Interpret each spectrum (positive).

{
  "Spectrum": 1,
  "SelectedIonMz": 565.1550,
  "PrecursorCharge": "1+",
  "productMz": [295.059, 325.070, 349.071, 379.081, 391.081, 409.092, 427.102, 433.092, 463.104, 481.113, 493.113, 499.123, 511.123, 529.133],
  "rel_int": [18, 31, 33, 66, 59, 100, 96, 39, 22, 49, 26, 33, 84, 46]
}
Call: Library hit: Isoschaftoside; C26H28O14; [M+H]+; O=c1cc(-c2ccc(O)cc2)oc2c(C3OC(CO)C(O)C(O)C3O)c(O)c(C3OCC(O)C(O)C3O)c(O)c12. The spectrum does not separate it from Schaftoside (O=c1cc(-c2ccc(O)cc2)oc2c(C3OCC(O)C(O)C3O)c(O)c(C3OC(CO)C(O)C(O)C3O)c(O)c12). (Phenylpropanoids and polyketides > Flavonoids). RT = 1.9 min.
Peaks: 325.070 = C18H13O6+; 427.102 = C22H19O9+; 433.092 = C24H17O8+; 463.104 = C25H19O9+; 481.113 = C25H21O10+ (loss of CH8O4); 493.113 = C26H21O10+ (loss of H8O4); 499.123 = C25H23O11+ (loss of CH6O3); 511.123 = C26H23O11+ (loss of 3 H2O); 529.133 = C26H25O12+ (loss of 2 H2O)

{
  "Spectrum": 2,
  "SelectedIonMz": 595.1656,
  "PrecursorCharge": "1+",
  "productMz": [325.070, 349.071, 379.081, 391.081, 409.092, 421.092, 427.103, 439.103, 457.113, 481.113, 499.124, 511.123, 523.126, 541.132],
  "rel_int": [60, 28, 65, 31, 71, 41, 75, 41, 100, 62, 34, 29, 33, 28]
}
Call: Vicenin 2, C27H30O15, [M+H]+, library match (level 2). SMILES O=c1cc(-c2ccc(O)cc2)oc2c(C3OC(CO)C(O)C(O)C3O)c(O)c(C3OC(CO)C(O)C(O)C3O)c(O)c12. Compound class: Phenylpropanoids and polyketides / Flavonoids. RT = 2.0 min.
Peaks: 325.070 = C18H13O6+; 427.103 = C22H19O9+; 457.113 = C23H21O10+; 481.113 = C25H21O10+; 499.124 = C25H23O11+ (loss of C2H8O4); 511.123 = C26H23O11+ (loss of CH8O4); 523.126 = C27H23O11+ (loss of H8O4)

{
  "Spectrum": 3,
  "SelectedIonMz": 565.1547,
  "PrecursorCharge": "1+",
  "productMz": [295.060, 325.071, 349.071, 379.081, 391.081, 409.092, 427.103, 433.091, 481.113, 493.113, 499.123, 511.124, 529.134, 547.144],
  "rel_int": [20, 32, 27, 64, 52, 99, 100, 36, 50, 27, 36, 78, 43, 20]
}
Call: [M+H]+ of Isoschaftoside (C26H28O14); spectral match. O=c1cc(-c2ccc(O)cc2)oc2c(C3OC(CO)C(O)C(O)C3O)c(O)c(C3OCC(O)C(O)C3O)c(O)c12 Could also be Schaftoside (O=c1cc(-c2ccc(O)cc2)oc2c(C3OCC(O)C(O)C3O)c(O)c(C3OC(CO)C(O)C(O)C3O)c(O)c12). Compound class: Flavonoids. RT = 3.7 min.
Peaks: 295.060 = C17H11O5+; 325.071 = C18H13O6+; 427.103 = C22H19O9+; 433.091 = C24H17O8+; 481.113 = C25H21O10+ (loss of CH8O4); 493.113 = C26H21O10+ (loss of H8O4); 499.123 = C25H23O11+ (loss of CH6O3); 511.124 = C26H23O11+ (loss of 3 H2O); 529.134 = C26H25O12+ (loss of 2 H2O)

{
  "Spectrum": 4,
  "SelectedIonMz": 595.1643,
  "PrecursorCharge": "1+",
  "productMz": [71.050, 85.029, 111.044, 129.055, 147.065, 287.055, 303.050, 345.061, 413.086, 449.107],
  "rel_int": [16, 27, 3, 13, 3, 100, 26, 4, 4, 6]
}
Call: Composition C27H31O15+; not identified further. Class: Flavonoids. RT = 4.1 min.
Peaks: 71.050 = C4H7O+; 85.029 = C4H5O2+; 129.055 = C6H9O3+; 287.055 = C15H11O6+; 303.050 = C15H11O7+; 413.086 = C21H17O9+; 449.107 = C21H21O11+

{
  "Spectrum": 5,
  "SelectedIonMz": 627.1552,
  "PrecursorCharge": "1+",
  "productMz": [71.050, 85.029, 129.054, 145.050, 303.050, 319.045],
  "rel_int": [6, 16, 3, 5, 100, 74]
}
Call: Composition C27H31O17+; not identified further. Class: Flavonoids. RT = 4.1 min.
Peaks: 71.050 = C4H7O+; 85.029 = C4H5O2+; 145.050 = C6H9O4+; 303.050 = C15H11O7+; 319.045 = C15H11O8+

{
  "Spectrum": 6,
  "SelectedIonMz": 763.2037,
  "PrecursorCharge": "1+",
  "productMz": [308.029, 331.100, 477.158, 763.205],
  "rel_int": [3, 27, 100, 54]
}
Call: Level 3: C33H40O19 | [M+Na]+ | Clitorin or isomer | c1(OC2OC(COC3OC(C)C(O)C(O)C3O)C(O)C(O)C2OC2OC(C)C(O)C(O)C2O)c(-c2ccc(O)cc2)oc2cc(O)cc(O)c2c1=O. Class: Flavonoids. RT = 4.2 min.
Peaks: 331.100 = C12H20NaO9+; 477.158 = C18H30NaO13+; 763.205 = C33H40NaO19+ precursor

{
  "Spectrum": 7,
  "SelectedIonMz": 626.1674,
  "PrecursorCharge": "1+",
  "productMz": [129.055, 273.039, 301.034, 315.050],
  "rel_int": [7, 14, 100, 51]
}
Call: Likely formula C27H28O16 ([M+NH4]+, ion C27H32NO16+). RT = 4.4 min.
Peaks: 129.055 = C6H9O3+; 273.039 = C14H9O6+; 301.034 = C15H9O7+; 315.050 = C16H11O7+

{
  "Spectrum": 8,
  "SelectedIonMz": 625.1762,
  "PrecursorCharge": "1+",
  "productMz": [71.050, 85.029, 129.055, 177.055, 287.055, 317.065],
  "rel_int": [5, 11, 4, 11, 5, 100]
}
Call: Composition C28H33O16+; not identified further. Class: Flavonoids. RT = 4.7 min.
Peaks: 71.050 = C4H7O+; 85.029 = C4H5O2+; 129.055 = C6H9O3+; 177.055 = C10H9O3+; 287.055 = C15H11O6+; 317.065 = C16H13O7+

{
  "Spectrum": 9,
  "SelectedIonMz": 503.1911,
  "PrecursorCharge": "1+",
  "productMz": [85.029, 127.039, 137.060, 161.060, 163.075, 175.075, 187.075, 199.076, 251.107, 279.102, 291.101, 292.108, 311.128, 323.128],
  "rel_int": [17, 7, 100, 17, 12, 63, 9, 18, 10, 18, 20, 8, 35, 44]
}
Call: Composition C26H31O10+; not identified further. RT = 4.8 min.
Peaks: 85.029 = C4H5O2+; 127.039 = C6H7O3+; 137.060 = C8H9O2+; 161.060 = C10H9O2+; 163.075 = C10H11O2+; 175.075 = C11H11O2+; 187.075 = C12H11O2+; 199.076 = C13H11O2+; 251.107 = C17H15O2+; 279.102 = C18H15O3+; 291.101 = C19H15O3+; 311.128 = C19H19O4+; 323.128 = C20H19O4+

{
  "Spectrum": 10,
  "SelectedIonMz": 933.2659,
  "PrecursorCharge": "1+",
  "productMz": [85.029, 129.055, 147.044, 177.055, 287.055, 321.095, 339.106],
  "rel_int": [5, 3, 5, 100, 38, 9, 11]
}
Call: Composition C43H49O23+; not identified further. Class: Flavonoids. RT = 4.8 min.
Peaks: 85.029 = C4H5O2+; 147.044 = C9H7O2+; 177.055 = C10H9O3+; 287.055 = C15H11O6+

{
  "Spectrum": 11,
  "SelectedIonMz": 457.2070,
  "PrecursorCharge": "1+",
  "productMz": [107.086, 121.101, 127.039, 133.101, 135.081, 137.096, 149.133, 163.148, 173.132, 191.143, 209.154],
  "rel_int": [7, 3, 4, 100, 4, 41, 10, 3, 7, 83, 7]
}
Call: Composition C22H33O10+; not identified further. Class: Fatty Acyls. RT = 5.0 min.
Peaks: 107.086 = C8H11+; 127.039 = C6H7O3+; 133.101 = C10H13+; 135.081 = C9H11O+; 137.096 = C9H13O+; 173.132 = C13H17+; 191.143 = C13H19O+; 209.154 = C13H21O2+

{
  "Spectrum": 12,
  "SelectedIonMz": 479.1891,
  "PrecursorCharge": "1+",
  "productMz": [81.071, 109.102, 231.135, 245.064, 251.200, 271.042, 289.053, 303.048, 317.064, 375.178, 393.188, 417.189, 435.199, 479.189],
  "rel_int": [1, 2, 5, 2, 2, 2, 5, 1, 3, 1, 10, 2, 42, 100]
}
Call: Likely formula C22H32O10 ([M+Na]+, ion C22H32NaO10+). RT = 5.0 min.
Peaks: 231.135 = C13H20NaO2+; 271.042 = C9H12NaO8+; 289.053 = C9H14NaO9+; 317.064 = C14H14NaO7+; 393.188 = C19H30NaO7+ (loss of C3H2O3); 417.189 = C21H30NaO7+ (loss of CH2O3); 435.199 = C21H32NaO8+ (loss of CO2); 479.189 = C22H32NaO10+ precursor
Possible structures for C22H32O10 [M+Na]+ (probability): CC1=CC(=O)CC(C)(C)C1C=CC(C)OC1OC(COC(=O)CC(=O)O)C(O)C(O)C1O (in silico), p=16%; not listed, p=84%

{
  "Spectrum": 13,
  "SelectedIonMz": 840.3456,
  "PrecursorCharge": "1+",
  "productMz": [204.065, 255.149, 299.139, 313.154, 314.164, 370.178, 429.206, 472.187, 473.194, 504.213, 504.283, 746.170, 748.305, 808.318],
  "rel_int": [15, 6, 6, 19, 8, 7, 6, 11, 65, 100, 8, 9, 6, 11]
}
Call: Unassigned. RT = 5.1 min

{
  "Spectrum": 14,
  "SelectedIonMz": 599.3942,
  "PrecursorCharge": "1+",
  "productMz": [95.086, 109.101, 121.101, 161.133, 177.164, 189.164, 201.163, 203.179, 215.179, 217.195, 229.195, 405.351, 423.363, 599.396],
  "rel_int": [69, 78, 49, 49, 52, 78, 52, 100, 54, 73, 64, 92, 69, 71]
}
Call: Composition C36H55O7+; not identified further. RT = 5.1 min.
Peaks: 95.086 = C7H11+; 109.101 = C8H13+; 121.101 = C9H13+; 161.133 = C12H17+; 177.164 = C13H21+; 189.164 = C14H21+; 201.163 = C15H21+; 203.179 = C15H23+; 215.179 = C16H23+; 217.195 = C16H25+; 229.195 = C17H25+; 405.351 = C30H45+; 423.363 = C30H47O+; 599.396 = C36H55O7+ precursor

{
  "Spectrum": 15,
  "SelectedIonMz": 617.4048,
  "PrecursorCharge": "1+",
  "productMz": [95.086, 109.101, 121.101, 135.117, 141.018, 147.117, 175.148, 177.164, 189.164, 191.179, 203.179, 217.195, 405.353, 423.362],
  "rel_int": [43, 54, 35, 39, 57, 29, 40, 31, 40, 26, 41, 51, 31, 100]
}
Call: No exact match. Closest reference: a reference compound, CC(=O)OCC1(C)C(OC(C)=O)CCC2(C)CC3CCC4C(=CC(=O)C5C(C)(C)C(OC(C)=O)CCC45C)CC3(C)CC21 ([M+H]+ 599.3942), shifted by +18.0106 (+H2O). Ion formula C36H57O8+. Likely change: water added: a hydrated form, or a less dehydrated ion of the same compound. The formula is firmer than the structure. RT = 5.2 min.
Peaks: 95.086 = C7H11+; 109.101 = C8H13+; 121.101 = C9H13+; 135.117 = C10H15+; 141.018 = C6H5O4+; 147.117 = C11H15+; 175.148 = C13H19+; 177.164 = C13H21+; 189.164 = C14H21+; 191.179 = C14H23+; 203.179 = C15H23+; 217.195 = C16H25+; 405.353 = C30H45+; 423.362 = C30H47O+

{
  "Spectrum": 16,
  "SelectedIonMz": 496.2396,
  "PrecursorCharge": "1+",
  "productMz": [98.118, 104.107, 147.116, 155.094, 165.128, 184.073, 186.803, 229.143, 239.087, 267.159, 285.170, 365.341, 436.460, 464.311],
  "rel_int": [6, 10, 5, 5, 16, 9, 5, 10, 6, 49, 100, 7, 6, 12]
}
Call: Likely formula C21H34O12 ([M+NH4]+, ion C21H38NO12+). RT = 5.4 min.
Peaks: 147.116 = C11H15+; 165.128 = C11H17O+; 229.143 = C12H21O4+; 267.159 = C15H23O4+; 285.170 = C15H25O5+

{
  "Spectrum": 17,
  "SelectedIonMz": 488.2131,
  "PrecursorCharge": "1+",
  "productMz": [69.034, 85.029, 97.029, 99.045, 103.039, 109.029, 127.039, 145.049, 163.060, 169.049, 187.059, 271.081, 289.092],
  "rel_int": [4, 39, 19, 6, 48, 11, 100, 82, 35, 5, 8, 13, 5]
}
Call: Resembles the [M+NH4]+ spectrum of 2-(hydroxymethyl)-6-[[3,4,5-trihydroxy-6-(4-prop-2-enylphenoxy)oxan-2-yl]methoxy]oxane-3,4,5-triol (C=CCc1ccc(OC2OC(COC3OC(CO)C(O)C(O)C3O)C(O)C(O)C2O)cc1, m/z 476.2126); the precursor differs by +C. Ion C22H34NO11+, neutral C22H30O11. The formula is firmer than the structure. RT = 5.5 min.
Peaks: 69.034 = C4H5O+; 85.029 = C4H5O2+; 97.029 = C5H5O2+; 99.045 = C5H7O2+; 103.039 = C4H7O3+; 109.029 = C6H5O2+; 127.039 = C6H7O3+; 145.049 = C6H9O4+; 163.060 = C6H11O5+; 271.081 = C12H15O7+; 289.092 = C12H17O8+

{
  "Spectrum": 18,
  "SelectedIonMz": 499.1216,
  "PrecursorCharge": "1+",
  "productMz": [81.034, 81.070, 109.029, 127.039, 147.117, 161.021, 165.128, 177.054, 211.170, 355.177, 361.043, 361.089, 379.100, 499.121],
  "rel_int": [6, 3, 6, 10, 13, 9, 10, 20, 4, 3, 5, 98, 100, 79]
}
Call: Likely formula C23H24O11 ([M+Na]+, ion C23H24NaO11+). Class: Cinnamic acids and derivatives. RT = 5.5 min.
Peaks: 81.034 = C5H5O+; 109.029 = C6H5O2+; 127.039 = C6H7O3+; 147.117 = C11H15+; 161.021 = C7H6NaO3+; 165.128 = C11H17O+; 177.054 = C10H9O3+; 361.089 = C16H18NaO8+; 379.100 = C16H20NaO9+; 499.121 = C23H24NaO11+ precursor
Possible structures for C23H24O11 [M+Na]+ (probability): COc1cc(C=CC(=O)OCC2OC(Oc3ccccc3C(=O)O)C(O)C(O)C2O)ccc1O, p=49%; not listed, p=51%

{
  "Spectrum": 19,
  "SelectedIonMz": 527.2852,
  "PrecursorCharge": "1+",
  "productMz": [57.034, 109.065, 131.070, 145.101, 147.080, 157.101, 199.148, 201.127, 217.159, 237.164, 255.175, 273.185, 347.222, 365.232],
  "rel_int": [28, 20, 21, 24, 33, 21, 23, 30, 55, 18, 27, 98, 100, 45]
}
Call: Composition C27H43O10+; not identified further. RT = 5.5 min.
Peaks: 57.034 = C3H5O+; 109.065 = C7H9O+; 131.070 = C6H11O3+; 145.101 = C11H13+; 147.080 = C10H11O+; 157.101 = C12H13+; 199.148 = C15H19+; 201.127 = C14H17O+; 217.159 = C15H21O+; 237.164 = C18H21+; 255.175 = C18H23O+; 273.185 = C18H25O2+; 347.222 = C21H31O4+; 365.232 = C21H33O5+

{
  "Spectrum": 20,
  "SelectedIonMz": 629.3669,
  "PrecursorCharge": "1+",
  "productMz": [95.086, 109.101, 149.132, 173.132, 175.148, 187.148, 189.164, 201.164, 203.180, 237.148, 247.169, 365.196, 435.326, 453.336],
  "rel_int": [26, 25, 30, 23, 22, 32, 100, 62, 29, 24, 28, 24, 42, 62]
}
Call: Composition C36H53O9+; not identified further. RT = 5.6 min.
Peaks: 95.086 = C7H11+; 109.101 = C8H13+; 173.132 = C13H17+; 175.148 = C13H19+; 187.148 = C14H19+; 189.164 = C14H21+; 201.164 = C15H21+; 203.180 = C15H23+; 237.148 = C14H21O3+; 247.169 = C16H23O2+; 365.196 = C20H29O6+; 435.326 = C30H43O2+; 453.336 = C30H45O3+

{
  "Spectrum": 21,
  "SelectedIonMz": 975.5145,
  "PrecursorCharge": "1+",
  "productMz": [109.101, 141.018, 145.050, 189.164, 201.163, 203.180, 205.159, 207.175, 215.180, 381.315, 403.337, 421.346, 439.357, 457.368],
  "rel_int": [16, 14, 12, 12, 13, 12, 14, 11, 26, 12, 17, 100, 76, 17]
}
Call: Likely formula C48H78O20 ([M+H]+, ion C48H79O20+). RT = 5.6 min.
Peaks: 109.101 = C8H13+; 141.018 = C6H5O4+; 145.050 = C6H9O4+; 189.164 = C14H21+; 201.163 = C15H21+; 203.180 = C15H23+; 205.159 = C14H21O+; 207.175 = C14H23O+; 215.180 = C16H23+; 381.315 = C27H41O+; 403.337 = C30H43+; 421.346 = C30H45O+; 439.357 = C30H47O2+; 457.368 = C30H49O3+

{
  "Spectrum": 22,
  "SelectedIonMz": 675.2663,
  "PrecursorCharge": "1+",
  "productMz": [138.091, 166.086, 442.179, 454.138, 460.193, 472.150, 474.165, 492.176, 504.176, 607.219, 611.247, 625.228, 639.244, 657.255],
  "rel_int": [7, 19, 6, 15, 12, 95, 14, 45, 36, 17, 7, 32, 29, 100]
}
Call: Likely formula C35H38N4O10 ([M+H]+, ion C35H39N4O10+). Class: Tetrapyrroles and derivatives. RT = 5.7 min.
Peaks: 138.091 = C8H12NO+; 166.086 = C9H12NO2+; 454.138 = C23H22N2O8+•; 472.150 = C26H22N3O6+; 492.176 = C26H26N3O7+; 504.176 = C27H26N3O7+; 607.219 = C34H31N4O7+ (loss of CH8O3); 625.228 = C34H33N4O8+ (loss of CH6O2); 639.244 = C35H35N4O8+ (loss of 2 H2O); 657.255 = C35H37N4O9+ (loss of H2O)

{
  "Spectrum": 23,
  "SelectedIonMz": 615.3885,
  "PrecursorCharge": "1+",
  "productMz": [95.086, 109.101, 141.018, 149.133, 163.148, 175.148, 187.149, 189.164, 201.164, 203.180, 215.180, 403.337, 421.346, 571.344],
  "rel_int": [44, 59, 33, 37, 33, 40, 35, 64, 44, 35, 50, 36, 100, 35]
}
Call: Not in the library, but it fragments like a known compound (CC(=O)OCC1(C)C(OC(C)=O)CCC2(C)CC3CCC4=C(CC(=O)C5C4(C)CCC(OC(C)=O)C5(C)C)CC3(C)CC21) offset by +15.9949 = +O. So [M+H]+ of C36H54O8. Suggests an extra oxygen (hydroxylated or oxidized form). Treat the relationship as a lead only. RT = 5.9 min.
Peaks: 95.086 = C7H11+; 109.101 = C8H13+; 141.018 = C6H5O4+; 163.148 = C12H19+; 175.148 = C13H19+; 187.149 = C14H19+; 189.164 = C14H21+; 201.164 = C15H21+; 203.180 = C15H23+; 215.180 = C16H23+; 421.346 = C30H45O+

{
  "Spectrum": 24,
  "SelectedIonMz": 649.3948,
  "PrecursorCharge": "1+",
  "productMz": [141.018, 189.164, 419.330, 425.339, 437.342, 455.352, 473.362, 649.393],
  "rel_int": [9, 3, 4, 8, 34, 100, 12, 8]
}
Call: Likely formula C36H56O10 ([M+H]+, ion C36H57O10+). RT = 5.9 min.
Peaks: 141.018 = C6H5O4+; 437.342 = C30H45O2+; 455.352 = C30H47O3+; 473.362 = C30H49O4+; 649.393 = C36H57O10+ precursor

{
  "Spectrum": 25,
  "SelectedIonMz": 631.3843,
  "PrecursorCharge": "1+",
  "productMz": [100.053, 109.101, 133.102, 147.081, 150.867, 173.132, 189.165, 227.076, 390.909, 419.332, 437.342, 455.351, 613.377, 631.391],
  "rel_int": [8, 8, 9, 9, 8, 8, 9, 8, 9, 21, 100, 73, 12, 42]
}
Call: Composition C36H55O9+; not identified further. RT = 5.9 min.
Peaks: 109.101 = C8H13+; 133.102 = C10H13+; 147.081 = C10H11O+; 173.132 = C13H17+; 189.165 = C14H21+; 227.076 = C7H15O8+; 419.332 = C30H43O+; 437.342 = C30H45O2+; 455.351 = C30H47O3+; 613.377 = C36H53O8+ (loss of H2O); 631.391 = C36H55O9+ precursor

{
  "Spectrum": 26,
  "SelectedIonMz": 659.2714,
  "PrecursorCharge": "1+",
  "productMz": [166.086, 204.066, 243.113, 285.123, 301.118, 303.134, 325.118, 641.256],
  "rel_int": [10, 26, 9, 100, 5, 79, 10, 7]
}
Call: Likely formula C35H38N4O9 ([M+H]+, ion C35H39N4O9+). Class: Tetrapyrroles and derivatives. RT = 5.9 min.
Peaks: 166.086 = C9H12NO2+; 204.066 = C11H10NO3+; 243.113 = C14H15N2O2+; 285.123 = C16H17N2O3+; 301.118 = C16H17N2O4+; 303.134 = C16H19N2O4+; 325.118 = C18H17N2O4+
Possible structures for C35H38N4O9 [M+H]+ (probability): COC(=O)C1C(=O)c2c([nH]c(Cc3[nH]c(C=O)c(C)c3CCO)c2C)C1c1[nH]c(C=C2NC(=O)C(C3CO3)=C2C)c(C)c1CCC(=O)O (in silico), p=20%; not listed, p=80%

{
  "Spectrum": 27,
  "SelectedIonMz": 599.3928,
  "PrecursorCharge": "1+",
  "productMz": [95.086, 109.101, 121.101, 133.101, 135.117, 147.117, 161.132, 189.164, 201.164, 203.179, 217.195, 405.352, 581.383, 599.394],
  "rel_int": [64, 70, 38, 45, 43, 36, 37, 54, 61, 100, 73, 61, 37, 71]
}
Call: Composition C36H55O7+; not identified further. RT = 6.0 min.
Peaks: 95.086 = C7H11+; 109.101 = C8H13+; 121.101 = C9H13+; 133.101 = C10H13+; 135.117 = C10H15+; 147.117 = C11H15+; 161.132 = C12H17+; 189.164 = C14H21+; 201.164 = C15H21+; 203.179 = C15H23+; 217.195 = C16H25+; 405.352 = C30H45+; 581.383 = C36H53O6+ (loss of H2O); 599.394 = C36H55O7+ precursor

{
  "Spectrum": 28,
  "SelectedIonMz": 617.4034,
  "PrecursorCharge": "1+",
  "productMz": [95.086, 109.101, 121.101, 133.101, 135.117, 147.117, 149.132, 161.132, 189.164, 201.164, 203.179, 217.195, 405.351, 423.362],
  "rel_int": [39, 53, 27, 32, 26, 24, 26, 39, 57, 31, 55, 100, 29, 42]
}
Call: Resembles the [M+H]+ spectrum of a known compound (CC(=O)OCC1(C)C(OC(C)=O)CCC2(C)CC3CCC4C(=CC(=O)C5C(C)(C)C(OC(C)=O)CCC45C)CC3(C)CC21, m/z 599.3942); the precursor differs by +H2O. Ion formula C36H57O8+. Suggests water added: a hydrated form, or a less dehydrated ion of the same compound. The formula is firmer than the structure. RT = 6.0 min.
Peaks: 95.086 = C7H11+; 109.101 = C8H13+; 121.101 = C9H13+; 133.101 = C10H13+; 135.117 = C10H15+; 147.117 = C11H15+; 161.132 = C12H17+; 189.164 = C14H21+; 201.164 = C15H21+; 203.179 = C15H23+; 217.195 = C16H25+; 405.351 = C30H45+; 423.362 = C30H47O+

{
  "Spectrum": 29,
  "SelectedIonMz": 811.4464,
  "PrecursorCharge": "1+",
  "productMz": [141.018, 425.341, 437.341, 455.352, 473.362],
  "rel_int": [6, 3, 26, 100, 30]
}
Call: Likely formula C42H66O15 ([M+H]+, ion C42H67O15+). RT = 6.1 min.
Peaks: 141.018 = C6H5O4+; 437.341 = C30H45O2+; 455.352 = C30H47O3+; 473.362 = C30H49O4+
Possible structures for C42H66O15 [M+H]+ (probability): Azukisaponin III, CC1(C(=O)O)CCC2(C)CCC3(C)C(=CCC4C5(C)CCC(OC6OC(C(=O)O)C(O)C(O)C6OC6OC(CO)C(O)C(O)C6O)C(C)(CO)C5CCC43C)C2C1, p=10%; not listed, p=90%

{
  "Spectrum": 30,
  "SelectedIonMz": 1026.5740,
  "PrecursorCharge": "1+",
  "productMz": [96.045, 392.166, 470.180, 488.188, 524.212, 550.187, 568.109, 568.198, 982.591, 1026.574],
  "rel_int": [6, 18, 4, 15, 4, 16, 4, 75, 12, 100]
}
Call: Not annotated. RT = 6.2 min

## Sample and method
Sample origin: Galega officinalis
Mass spectrometer: Orbitrap Fusion
Setting: botanical garden, adult live plants
Dataset: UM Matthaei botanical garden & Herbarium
